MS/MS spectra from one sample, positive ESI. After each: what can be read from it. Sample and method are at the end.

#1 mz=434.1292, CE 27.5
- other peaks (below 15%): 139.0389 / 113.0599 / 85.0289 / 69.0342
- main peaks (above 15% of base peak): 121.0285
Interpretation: Tentative composition C17H24NO12+.
Annotated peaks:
- 121.0285 = C7H5O2+
- 113.0599 = C6H9O2+
- 85.0289 = C4H5O2+

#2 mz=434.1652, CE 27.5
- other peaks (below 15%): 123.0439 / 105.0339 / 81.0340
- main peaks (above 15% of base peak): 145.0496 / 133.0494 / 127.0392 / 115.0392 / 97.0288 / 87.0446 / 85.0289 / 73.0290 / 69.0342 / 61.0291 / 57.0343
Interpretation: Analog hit: osmanthuside H | OCC1(O)COC(OCC2OC(OCCc3ccc(O)cc3)C(O)C(O)C2O)C1O | [M+NH4]+ | delta -16.0313 | -CH4. So [M+NH4]+ of C18H24O11. The scaffold is a hypothesis.
Annotated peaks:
- 145.0496 = C6H9O4+
- 133.0494 = C5H9O4+
- 127.0392 = C6H7O3+
- 115.0392 = C5H7O3+
- 105.0339 = C7H5O+
- 97.0288 = C5H5O2+
- 87.0446 = C4H7O2+
- 85.0289 = C4H5O2+
- 81.0340 = C5H5O+
- 73.0290 = C3H5O2+
- 69.0342 = C4H5O+
- 61.0291 = C2H5O2+
- 57.0343 = C3H5O+

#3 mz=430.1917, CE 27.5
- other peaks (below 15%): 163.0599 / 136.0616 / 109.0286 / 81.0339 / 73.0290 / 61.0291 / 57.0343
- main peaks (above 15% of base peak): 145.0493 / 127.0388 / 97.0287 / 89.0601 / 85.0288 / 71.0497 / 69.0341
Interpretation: Ion C16H32NO12+, likely [M+NH4]+ of C16H28O12; structure open.
Annotated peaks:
- 163.0599 = C6H11O5+
- 145.0493 = C6H9O4+
- 127.0388 = C6H7O3+
- 109.0286 = C6H5O2+
- 97.0287 = C5H5O2+
- 89.0601 = C4H9O2+
- 85.0288 = C4H5O2+
- 81.0339 = C5H5O+
- 73.0290 = C3H5O2+
- 71.0497 = C4H7O+
- 69.0341 = C4H5O+
- 61.0291 = C2H5O2+
- 57.0343 = C3H5O+

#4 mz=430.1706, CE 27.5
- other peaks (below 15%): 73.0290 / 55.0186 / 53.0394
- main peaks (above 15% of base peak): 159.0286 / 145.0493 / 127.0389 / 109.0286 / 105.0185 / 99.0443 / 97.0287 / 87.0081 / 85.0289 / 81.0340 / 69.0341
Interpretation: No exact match. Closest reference: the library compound, Cc1cc(OC2OC(COC(=O)CC(=O)O)C(O)C(O)C2O)c(C(C)C)cc1O ([M+NH4]+ 432.1864), shifted by -2.0157 (-H2). So [M+NH4]+ of C19H24O10.
Annotated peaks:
- 159.0286 = C6H7O5+
- 145.0493 = C6H9O4+
- 127.0389 = C6H7O3+
- 109.0286 = C6H5O2+
- 105.0185 = C3H5O4+
- 99.0443 = C5H7O2+
- 97.0287 = C5H5O2+
- 87.0081 = C3H3O3+
- 85.0289 = C4H5O2+
- 81.0340 = C5H5O+
- 73.0290 = C3H5O2+
- 69.0341 = C4H5O+
- 55.0186 = C3H3O+
- 53.0394 = C4H5+

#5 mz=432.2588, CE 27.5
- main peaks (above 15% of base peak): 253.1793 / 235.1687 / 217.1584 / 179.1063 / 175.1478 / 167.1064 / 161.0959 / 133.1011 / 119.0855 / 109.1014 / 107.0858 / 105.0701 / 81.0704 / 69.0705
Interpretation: Ion C21H38NO8+, likely [M+NH4]+ of C21H34O8; structure open. Likely class: Prenol lipids.
Annotated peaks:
- 253.1793 = C15H25O3+
- 235.1687 = C15H23O2+
- 217.1584 = C15H21O+
- 179.1063 = C11H15O2+
- 175.1478 = C13H19+
- 167.1064 = C10H15O2+
- 161.0959 = C11H13O+
- 133.1011 = C10H13+
- 119.0855 = C9H11+
- 109.1014 = C8H13+
- 107.0858 = C8H11+
- 105.0701 = C8H9+
- 81.0704 = C6H9+
- 69.0705 = C5H9+

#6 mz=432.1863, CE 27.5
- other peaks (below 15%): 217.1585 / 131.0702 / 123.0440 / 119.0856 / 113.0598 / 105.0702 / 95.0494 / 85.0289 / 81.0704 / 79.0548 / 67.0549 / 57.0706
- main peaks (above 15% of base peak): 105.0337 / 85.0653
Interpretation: Tentative composition C19H30NO10+.
Annotated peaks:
- 217.1585 = C15H21O+
- 131.0702 = C6H11O3+
- 123.0440 = C7H7O2+
- 119.0856 = C9H11+
- 113.0598 = C6H9O2+
- 105.0702 = C8H9+
- 105.0337 = C7H5O+
- 95.0494 = C6H7O+
- 85.0653 = C5H9O+
- 85.0289 = C4H5O2+
- 81.0704 = C6H9+
- 79.0548 = C6H7+
- 67.0549 = C5H7+
- 57.0706 = C4H9+

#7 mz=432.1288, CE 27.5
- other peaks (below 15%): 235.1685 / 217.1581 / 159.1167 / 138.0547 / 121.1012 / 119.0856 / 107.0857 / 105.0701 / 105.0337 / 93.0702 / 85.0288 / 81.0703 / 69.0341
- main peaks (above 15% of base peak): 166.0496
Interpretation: Level 4: C21H22NO9+.
Annotated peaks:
- 166.0496 = C8H8NO3+
- 138.0547 = C7H8NO2+
- 121.1012 = C9H13+
- 105.0701 = C8H9+
- 105.0337 = C7H5O+
- 93.0702 = C7H9+

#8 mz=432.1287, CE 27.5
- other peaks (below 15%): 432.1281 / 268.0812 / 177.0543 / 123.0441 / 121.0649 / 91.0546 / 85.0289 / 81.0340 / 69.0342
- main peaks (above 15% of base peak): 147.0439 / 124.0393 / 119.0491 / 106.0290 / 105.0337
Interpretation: Ion C21H22NO9+, likely [M+H]+ of C21H21NO9; structure open.
Ranked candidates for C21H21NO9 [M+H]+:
- O=C(C=Cc1ccc(O)cc1)OC1OC(COC(=O)c2cccnc2)C(O)C(O)C1O (in silico) (15%)
- O=C(C=Cc1ccc(O)cc1)OCC1OC(OC(=O)c2cccnc2)C(O)C(O)C1O (in silico) (4%)
- something else (81%)
Annotated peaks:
- 432.1281 = precursor
- 268.0812 = C12H14NO6+
- 177.0543 = C10H9O3+
- 147.0439 = C9H7O2+
- 124.0393 = C6H6NO2+
- 123.0441 = C7H7O2+
- 121.0649 = C8H9O+
- 119.0491 = C8H7O+
- 106.0290 = C6H4NO+
- 105.0337 = C7H5O+
- 91.0546 = C7H7+
- 85.0289 = C4H5O2+
- 81.0340 = C5H5O+
- 69.0342 = C4H5O+

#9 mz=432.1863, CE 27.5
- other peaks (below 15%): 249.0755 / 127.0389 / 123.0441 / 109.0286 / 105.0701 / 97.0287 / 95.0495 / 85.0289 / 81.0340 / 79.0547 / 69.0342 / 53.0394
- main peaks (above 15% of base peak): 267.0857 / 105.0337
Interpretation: Ion C19H30NO10+, likely [M+NH4]+ of C19H26O10; structure open. Likely class: Organooxygen compounds.
Annotated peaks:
- 267.0857 = C13H15O6+
- 127.0389 = C6H7O3+
- 123.0441 = C7H7O2+
- 109.0286 = C6H5O2+
- 105.0337 = C7H5O+
- 97.0287 = C5H5O2+
- 95.0495 = C6H7O+
- 85.0289 = C4H5O2+
- 81.0340 = C5H5O+
- 79.0547 = C6H7+
- 69.0342 = C4H5O+

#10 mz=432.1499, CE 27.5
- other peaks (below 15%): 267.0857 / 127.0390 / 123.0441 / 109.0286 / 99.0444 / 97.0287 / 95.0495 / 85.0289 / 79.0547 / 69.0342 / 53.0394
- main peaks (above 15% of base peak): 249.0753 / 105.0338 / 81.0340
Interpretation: Ion C18H26NO11+, likely [M+NH4]+ of C18H22O11; structure open.
Annotated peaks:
- 267.0857 = C13H15O6+
- 249.0753 = C13H13O5+
- 127.0390 = C6H7O3+
- 123.0441 = C7H7O2+
- 109.0286 = C6H5O2+
- 105.0338 = C7H5O+
- 97.0287 = C5H5O2+
- 95.0495 = C6H7O+
- 85.0289 = C4H5O2+
- 81.0340 = C5H5O+
- 79.0547 = C6H7+
- 69.0342 = C4H5O+

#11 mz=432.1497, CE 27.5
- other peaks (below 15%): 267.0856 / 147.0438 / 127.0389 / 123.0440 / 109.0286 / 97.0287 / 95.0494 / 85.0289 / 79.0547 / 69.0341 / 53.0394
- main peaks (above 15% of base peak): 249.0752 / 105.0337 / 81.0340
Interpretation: Ion C18H26NO11+, likely [M+NH4]+ of C18H22O11; structure open.
Annotated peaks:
- 267.0856 = C13H15O6+
- 249.0752 = C13H13O5+
- 147.0438 = C9H7O2+
- 127.0389 = C6H7O3+
- 123.0440 = C7H7O2+
- 109.0286 = C6H5O2+
- 105.0337 = C7H5O+
- 97.0287 = C5H5O2+
- 95.0494 = C6H7O+
- 85.0289 = C4H5O2+
- 81.0340 = C5H5O+
- 69.0341 = C4H5O+

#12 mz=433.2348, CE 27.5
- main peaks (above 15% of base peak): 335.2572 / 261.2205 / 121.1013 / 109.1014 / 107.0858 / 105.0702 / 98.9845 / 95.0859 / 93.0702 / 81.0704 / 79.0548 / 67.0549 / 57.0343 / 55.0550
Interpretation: Ion C21H38O7P+, likely [M+H]+ of C21H37O7P; structure open. Likely class: Glycerophospholipids.
Annotated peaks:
- 335.2572 = C21H35O3+ (H3PO4 lost)
- 121.1013 = C9H13+
- 109.1014 = C8H13+
- 107.0858 = C8H11+
- 105.0702 = C8H9+
- 98.9845 = H4O4P+
- 95.0859 = C7H11+
- 93.0702 = C7H9+
- 81.0704 = C6H9+
- 79.0548 = C6H7+
- 67.0549 = C5H7+
- 57.0343 = C3H5O+
- 55.0550 = C4H7+

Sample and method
Species named by the depositors: Prunus persica
Instrument: Q Exactive
Data set: Reference metabolome of Prunus persica, several tissues, redundant spectra removed
